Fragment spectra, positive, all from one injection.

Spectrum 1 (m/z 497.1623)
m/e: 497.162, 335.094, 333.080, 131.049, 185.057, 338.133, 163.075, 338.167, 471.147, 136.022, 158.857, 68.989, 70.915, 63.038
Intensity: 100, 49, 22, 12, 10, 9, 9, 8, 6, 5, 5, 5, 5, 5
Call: C21H30NaO12+; most likely C21H30O12 as [M+Na]+. No structure assigned. Elutes at 228 s.
Candidates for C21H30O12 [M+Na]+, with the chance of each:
- 0.14 COc1cc(C=CCOC2OC(COC3OCC(O)(CO)C3O)C(O)C(O)C2O)ccc1O
- 0.86 not listed
Assigned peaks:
- 497.162 = C21H30NaO12+ precursor
- 471.147 = C19H28NaO12+ (loss of C2H2)
- 338.133 = C15H23NaO7+•
- 335.094 = C11H20NaO10+
- 333.080 = C11H18NaO10+
- 185.057 = C10H10NaO2+
- 163.075 = C10H11O2+
- 131.049 = C9H7O+

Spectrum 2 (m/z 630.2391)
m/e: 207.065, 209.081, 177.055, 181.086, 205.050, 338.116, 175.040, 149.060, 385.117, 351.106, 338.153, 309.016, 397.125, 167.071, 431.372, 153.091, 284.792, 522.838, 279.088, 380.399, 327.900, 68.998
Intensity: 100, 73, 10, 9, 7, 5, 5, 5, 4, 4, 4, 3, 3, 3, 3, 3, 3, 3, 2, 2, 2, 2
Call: C28H40NO15+; most likely C28H36O15 as [M+NH4]+. No structure assigned. Elutes at 267 s.
Assigned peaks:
- 338.116 = C23H16NO2+
- 209.081 = C11H13O4+
- 207.065 = C11H11O4+
- 205.050 = C11H9O4+
- 181.086 = C10H13O3+
- 177.055 = C10H9O3+
- 175.040 = C10H7O3+
- 149.060 = C9H9O2+

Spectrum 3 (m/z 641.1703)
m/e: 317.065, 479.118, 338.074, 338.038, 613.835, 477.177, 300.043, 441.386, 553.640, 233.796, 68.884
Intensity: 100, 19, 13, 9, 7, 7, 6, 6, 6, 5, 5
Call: Best ion formula, uncertain: C28H33O17+. Elutes at 229 s.
Assigned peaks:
- 479.118 = C22H23O12+
- 477.177 = C24H29O10+
- 317.065 = C16H13O7+

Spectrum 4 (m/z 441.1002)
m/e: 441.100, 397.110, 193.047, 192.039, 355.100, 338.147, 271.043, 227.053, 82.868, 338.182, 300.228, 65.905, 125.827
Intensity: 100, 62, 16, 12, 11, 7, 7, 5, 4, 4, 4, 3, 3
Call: C17H22NaO12+; most likely C17H22O12 as [M+Na]+. No structure assigned. Elutes at 201 s.
Candidates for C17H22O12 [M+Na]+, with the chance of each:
- 0.13 COc1cc(O)cc(OC)c1OC1OC(COC(=O)CC(=O)O)C(O)C(O)C1O (in silico)
- 0.11 COc1cc(OC2OC(COC(=O)CC(=O)O)C(O)C(O)C2O)cc(OC)c1O (in silico)
- 0.76 not listed
Assigned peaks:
- 441.100 = C17H22NaO12+ precursor
- 397.110 = C16H22NaO10+ (loss of CO2)
- 355.100 = C14H20NaO9+ (loss of C3H2O3)
- 271.043 = C9H12NaO8+
- 227.053 = C8H12NaO6+
- 193.047 = C8H10NaO4+
- 192.039 = C8H9NaO4+•

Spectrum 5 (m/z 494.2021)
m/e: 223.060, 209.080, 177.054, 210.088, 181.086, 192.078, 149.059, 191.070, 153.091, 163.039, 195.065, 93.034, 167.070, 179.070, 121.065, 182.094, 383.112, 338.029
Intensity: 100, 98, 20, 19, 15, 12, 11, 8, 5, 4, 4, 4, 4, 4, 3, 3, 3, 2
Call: C24H32NO10+; most likely C24H28O10 as [M+NH4]+. No structure assigned. Elutes at 249 s.
Candidates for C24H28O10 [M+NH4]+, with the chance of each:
- 0.08 COc1cc(C(=O)C(COC(C)=O)Oc2c(OC)cc(C)cc2OC)cc(OC)c1OC(C)=O
- 0.04 COc1cc(C(OC(C)=O)C(C)Oc2c(OC)cc(C=CC(=O)O)cc2OC)cc(OC)c1O (in silico)
- 0.88 not listed
Assigned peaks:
- 223.060 = C11H11O5+
- 210.088 = C11H14O4+•
- 209.080 = C11H13O4+
- 195.065 = C10H11O4+
- 192.078 = C11H12O3+•
- 191.070 = C11H11O3+
- 181.086 = C10H13O3+
- 177.054 = C10H9O3+
- 163.039 = C9H7O3+
- 153.091 = C9H13O2+
- 149.059 = C9H9O2+
- 93.034 = C6H5O+

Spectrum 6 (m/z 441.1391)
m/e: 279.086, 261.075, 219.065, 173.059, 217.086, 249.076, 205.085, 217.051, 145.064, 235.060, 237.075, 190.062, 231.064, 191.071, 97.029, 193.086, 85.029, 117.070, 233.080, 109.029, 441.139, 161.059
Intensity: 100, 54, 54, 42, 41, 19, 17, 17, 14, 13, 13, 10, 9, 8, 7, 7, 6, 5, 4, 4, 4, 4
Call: Composition C20H25O11+; not identified further. Elutes at 264 s.
Assigned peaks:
- 441.139 = C20H25O11+ precursor
- 279.086 = C14H15O6+
- 261.075 = C14H13O5+
- 249.076 = C13H13O5+
- 237.075 = C12H13O5+
- 235.060 = C12H11O5+
- 233.080 = C13H13O4+
- 231.064 = C13H11O4+
- 219.065 = C12H11O4+
- 217.086 = C13H13O3+
- 217.051 = C12H9O4+
- 205.085 = C12H13O3+
- 193.086 = C11H13O3+
- 191.071 = C11H11O3+
- 190.062 = C11H10O3+•
- 173.059 = C11H9O2+
- 145.064 = C10H9O+
- 117.070 = C9H9+
- 109.029 = C6H5O2+
- 97.029 = C5H5O2+
- 85.029 = C4H5O2+

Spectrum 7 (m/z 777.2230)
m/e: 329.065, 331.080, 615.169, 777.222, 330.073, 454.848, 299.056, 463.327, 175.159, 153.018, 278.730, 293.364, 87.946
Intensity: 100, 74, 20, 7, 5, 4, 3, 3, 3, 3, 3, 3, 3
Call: No annotation. Elutes at 269 s.

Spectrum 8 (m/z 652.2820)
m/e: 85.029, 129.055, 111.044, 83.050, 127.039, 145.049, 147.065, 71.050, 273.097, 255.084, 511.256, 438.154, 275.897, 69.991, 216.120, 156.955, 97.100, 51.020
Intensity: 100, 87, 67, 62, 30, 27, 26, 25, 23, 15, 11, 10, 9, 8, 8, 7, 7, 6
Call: C28H46NO16+; most likely C28H42O16 as [M+NH4]+. No structure assigned. Elutes at 271 s.
Assigned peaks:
- 511.256 = C26H39O10+
- 273.097 = C12H17O7+
- 147.065 = C6H11O4+
- 145.049 = C6H9O4+
- 129.055 = C6H9O3+
- 127.039 = C6H7O3+
- 111.044 = C6H7O2+
- 85.029 = C4H5O2+
- 83.050 = C5H7O+
- 71.050 = C4H7O+

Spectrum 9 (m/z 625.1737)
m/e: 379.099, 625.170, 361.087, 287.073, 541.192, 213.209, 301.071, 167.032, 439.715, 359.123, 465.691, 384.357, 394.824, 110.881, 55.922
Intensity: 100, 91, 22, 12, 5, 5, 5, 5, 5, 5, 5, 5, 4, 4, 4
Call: No annotation. Elutes at 272 s.

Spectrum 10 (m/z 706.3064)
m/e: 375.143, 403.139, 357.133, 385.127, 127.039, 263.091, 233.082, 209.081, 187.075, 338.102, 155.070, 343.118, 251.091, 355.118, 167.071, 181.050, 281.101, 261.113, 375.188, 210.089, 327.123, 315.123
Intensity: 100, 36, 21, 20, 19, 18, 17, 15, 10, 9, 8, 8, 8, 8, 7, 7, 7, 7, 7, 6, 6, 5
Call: C35H48NO14+; most likely C35H44O14 as [M+NH4]+. No structure assigned. Elutes at 247 s.
Assigned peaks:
- 403.139 = C21H23O8+
- 385.127 = C21H21O7+
- 375.188 = C14H31O11+
- 375.143 = C20H23O7+
- 357.133 = C20H21O6+
- 355.118 = C20H19O6+
- 343.118 = C19H19O6+
- 338.102 = C19H16NO5+
- 327.123 = C19H19O5+
- 315.123 = C18H19O5+
- 281.101 = C14H17O6+
- 263.091 = C14H15O5+
- 261.113 = C15H17O4+
- 251.091 = C13H15O5+
- 233.082 = C13H13O4+
- 209.081 = C11H13O4+
- 187.075 = C12H11O2+
- 181.050 = C9H9O4+
- 167.071 = C9H11O3+
- 155.070 = C8H11O3+
- 127.039 = C6H7O3+

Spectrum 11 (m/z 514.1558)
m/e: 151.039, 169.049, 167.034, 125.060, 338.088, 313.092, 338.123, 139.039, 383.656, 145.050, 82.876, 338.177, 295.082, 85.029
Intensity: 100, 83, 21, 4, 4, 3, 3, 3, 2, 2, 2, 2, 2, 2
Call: C22H28NO13+; most likely C22H24O13 as [M+NH4]+. No structure assigned. Likely class: Tannins. Elutes at 258 s.
Candidates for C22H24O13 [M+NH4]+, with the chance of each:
- 0.12 COc1cc(C(=O)Oc2cc(OC3OC(CO)C(O)C(O)C3O)cc(O)c2CC(=O)O)ccc1O
- 0.88 not listed
Assigned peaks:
- 169.049 = C8H9O4+
- 167.034 = C8H7O4+
- 151.039 = C8H7O3+
- 125.060 = C7H9O2+

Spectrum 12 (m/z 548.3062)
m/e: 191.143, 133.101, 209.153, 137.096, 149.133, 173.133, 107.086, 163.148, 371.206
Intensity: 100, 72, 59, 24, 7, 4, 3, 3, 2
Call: C26H46NO11+; most likely C26H42O11 as [M+NH4]+. No structure assigned. Elutes at 270 s.
Assigned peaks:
- 209.153 = C13H21O2+
- 191.143 = C13H19O+
- 149.133 = C11H17+
- 137.096 = C9H13O+
- 133.101 = C10H13+

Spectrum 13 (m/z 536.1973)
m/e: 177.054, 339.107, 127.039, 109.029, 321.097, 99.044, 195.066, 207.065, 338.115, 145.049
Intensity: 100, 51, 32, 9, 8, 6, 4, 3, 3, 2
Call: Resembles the [M+NH4]+ spectrum of Fructofuranosyl 6-O-(4-hydroxybenzoyl)-alpha-D-glucopyranoside (O=C(OCC1OC(OC2(CO)OC(CO)C(O)C2O)C(O)C(O)C1O)c1ccc(O)cc1, m/z 480.1712); the precursor differs by +C3H4O. 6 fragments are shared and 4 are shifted. That gives C22H30O14 ([M+NH4]+). Treat the relationship as a lead only. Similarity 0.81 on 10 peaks. Elutes at 244 s.
Assigned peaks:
- 339.107 = C16H19O8+
- 195.066 = C10H11O4+
- 177.054 = C10H9O3+
- 145.049 = C6H9O4+
- 127.039 = C6H7O3+
- 109.029 = C6H5O2+
- 99.044 = C5H7O2+

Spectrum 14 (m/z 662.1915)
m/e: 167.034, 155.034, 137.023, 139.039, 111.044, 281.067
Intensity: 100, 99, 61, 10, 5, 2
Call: C27H36NO18+; most likely C27H32O18 as [M+NH4]+. No structure assigned. Elutes at 221 s.
Assigned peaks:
- 167.034 = C8H7O4+
- 155.034 = C7H7O4+
- 139.039 = C7H7O3+
- 137.023 = C7H5O3+
- 111.044 = C6H7O2+

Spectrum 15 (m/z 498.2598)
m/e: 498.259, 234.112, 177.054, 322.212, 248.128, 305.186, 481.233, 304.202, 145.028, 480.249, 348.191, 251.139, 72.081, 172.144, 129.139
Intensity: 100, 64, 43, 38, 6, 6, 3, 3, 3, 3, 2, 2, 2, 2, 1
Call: C27H35N3O6, seen as [M+H]+. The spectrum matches Di-feruloyl-spermidine, COc1cc(C=CC(=O)NCCCCNCCCNC(=O)C=Cc2ccc(O)c(OC)c2)ccc1O (MSI level 2). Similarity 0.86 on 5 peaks. Elutes at 264 s.
Assigned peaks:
- 498.259 = C27H36N3O6+ precursor
- 322.212 = C17H28N3O3+
- 305.186 = C17H25N2O3+
- 234.112 = C13H16NO3+ (*CCCNC(=O)C=Cc1ccc(O)c(OC)c1)
- 177.054 = C10H9O3+ feruloyl acylium
- 145.028 = C9H5O2+

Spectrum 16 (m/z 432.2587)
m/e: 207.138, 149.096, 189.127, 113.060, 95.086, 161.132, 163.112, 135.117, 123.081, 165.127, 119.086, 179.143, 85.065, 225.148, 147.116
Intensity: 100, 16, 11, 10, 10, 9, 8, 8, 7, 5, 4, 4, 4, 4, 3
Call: C21H38NO8+; most likely C21H34O8 as [M+NH4]+. No structure assigned. Elutes at 236 s.
Assigned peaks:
- 207.138 = C13H19O2+
- 189.127 = C13H17O+
- 179.143 = C12H19O+
- 165.127 = C11H17O+
- 163.112 = C11H15O+
- 161.132 = C12H17+
- 149.096 = C10H13O+
- 135.117 = C10H15+
- 123.081 = C8H11O+
- 119.086 = C9H11+
- 113.060 = C6H9O2+
- 95.086 = C7H11+

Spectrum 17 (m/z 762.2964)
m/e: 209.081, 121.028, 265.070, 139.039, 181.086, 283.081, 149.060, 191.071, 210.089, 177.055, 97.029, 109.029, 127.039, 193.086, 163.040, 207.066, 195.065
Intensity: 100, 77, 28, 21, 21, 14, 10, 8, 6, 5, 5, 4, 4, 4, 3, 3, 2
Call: Unassigned. Elutes at 267 s.

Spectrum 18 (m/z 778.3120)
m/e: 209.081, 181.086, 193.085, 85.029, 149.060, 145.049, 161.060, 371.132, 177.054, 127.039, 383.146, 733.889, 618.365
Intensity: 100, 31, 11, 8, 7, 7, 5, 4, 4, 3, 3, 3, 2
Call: C34H52NO19+; most likely C34H48O19 as [M+NH4]+. No structure assigned. Elutes at 236 s.
Assigned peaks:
- 371.132 = C17H23O9+
- 209.081 = C11H13O4+
- 193.085 = C11H13O3+
- 181.086 = C10H13O3+
- 177.054 = C10H9O3+
- 161.060 = C10H9O2+
- 149.060 = C9H9O2+
- 145.049 = C6H9O4+
- 85.029 = C4H5O2+

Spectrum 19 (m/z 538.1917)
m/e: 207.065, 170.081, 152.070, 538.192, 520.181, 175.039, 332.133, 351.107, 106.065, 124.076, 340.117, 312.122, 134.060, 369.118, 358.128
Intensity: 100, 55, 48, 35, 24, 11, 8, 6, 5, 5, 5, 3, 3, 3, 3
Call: C25H32NO12+; most likely C25H31NO12 as [M+H]+. No structure assigned. Elutes at 235 s.
Candidates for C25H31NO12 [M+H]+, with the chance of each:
- 0.19 COc1cc(C=CC(=O)OCC2OC(OCc3cnc(C)c(O)c3CO)C(O)C(O)C2O)cc(OC)c1O (in silico)
- 0.81 not listed
Assigned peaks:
- 538.192 = C25H32NO12+ precursor
- 520.181 = C25H30NO11+ (loss of H2O)
- 351.107 = C17H19O8+
- 340.117 = C19H18NO5+
- 332.133 = C14H22NO8+
- 207.065 = C11H11O4+
- 175.039 = C10H7O3+
- 170.081 = C8H12NO3+
- 152.070 = C8H10NO2+
- 124.076 = C7H10NO+
- 106.065 = C7H8N+

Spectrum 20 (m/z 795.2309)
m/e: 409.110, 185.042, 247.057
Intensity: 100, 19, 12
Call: Composition C34H44NaO20+; not identified further. Elutes at 233 s.
Assigned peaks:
- 409.110 = C17H22NaO10+
- 247.057 = C11H12NaO5+
- 185.042 = C6H10NaO5+

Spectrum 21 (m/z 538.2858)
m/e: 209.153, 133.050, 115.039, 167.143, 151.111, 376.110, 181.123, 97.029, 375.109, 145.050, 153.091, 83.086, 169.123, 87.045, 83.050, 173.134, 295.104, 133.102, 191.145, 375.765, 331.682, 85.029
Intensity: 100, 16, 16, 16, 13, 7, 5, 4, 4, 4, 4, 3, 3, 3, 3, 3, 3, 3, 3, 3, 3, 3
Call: C24H44NO12+; most likely C24H40O12 as [M+NH4]+. No structure assigned. Elutes at 260 s.
Assigned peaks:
- 209.153 = C13H21O2+
- 181.123 = C11H17O2+
- 167.143 = C11H19O+
- 151.111 = C10H15O+
- 133.050 = C5H9O4+
- 115.039 = C5H7O3+
- 97.029 = C5H5O2+

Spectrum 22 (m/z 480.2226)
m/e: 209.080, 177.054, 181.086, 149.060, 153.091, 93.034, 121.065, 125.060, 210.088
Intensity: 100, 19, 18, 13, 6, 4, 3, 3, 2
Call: C24H34NO9+; most likely C24H30O9 as [M+NH4]+. No structure assigned. Elutes at 245 s.
Assigned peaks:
- 209.080 = C11H13O4+
- 181.086 = C10H13O3+
- 177.054 = C10H9O3+
- 153.091 = C9H13O2+
- 149.060 = C9H9O2+
- 93.034 = C6H5O+

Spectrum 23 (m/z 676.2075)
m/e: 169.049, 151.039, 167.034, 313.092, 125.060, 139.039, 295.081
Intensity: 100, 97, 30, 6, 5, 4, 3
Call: C28H38NO18+; most likely C28H34O18 as [M+NH4]+. No structure assigned. Elutes at 243 s.
Assigned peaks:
- 313.092 = C14H17O8+
- 169.049 = C8H9O4+
- 167.034 = C8H7O4+
- 151.039 = C8H7O3+
- 139.039 = C7H7O3+
- 125.060 = C7H9O2+

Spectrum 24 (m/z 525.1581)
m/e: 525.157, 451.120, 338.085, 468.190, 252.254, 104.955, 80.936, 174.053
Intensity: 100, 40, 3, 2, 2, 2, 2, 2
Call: No annotation. Elutes at 256 s.

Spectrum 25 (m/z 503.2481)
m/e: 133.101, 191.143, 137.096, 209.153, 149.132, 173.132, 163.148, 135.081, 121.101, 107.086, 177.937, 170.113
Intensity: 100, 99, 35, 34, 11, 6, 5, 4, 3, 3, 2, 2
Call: Composition C24H39O11+; not identified further. Elutes at 270 s.
Assigned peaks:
- 209.153 = C13H21O2+
- 191.143 = C13H19O+
- 173.132 = C13H17+
- 163.148 = C12H19+
- 149.132 = C11H17+
- 137.096 = C9H13O+
- 135.081 = C9H11O+
- 133.101 = C10H13+

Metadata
Sample origin: Adenium obesum
Acquired on: Orbitrap Fusion
Material: leaf
Setting: botanical garden, adult live plants
Study: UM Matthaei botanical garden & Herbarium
Keywords: Plant peptides
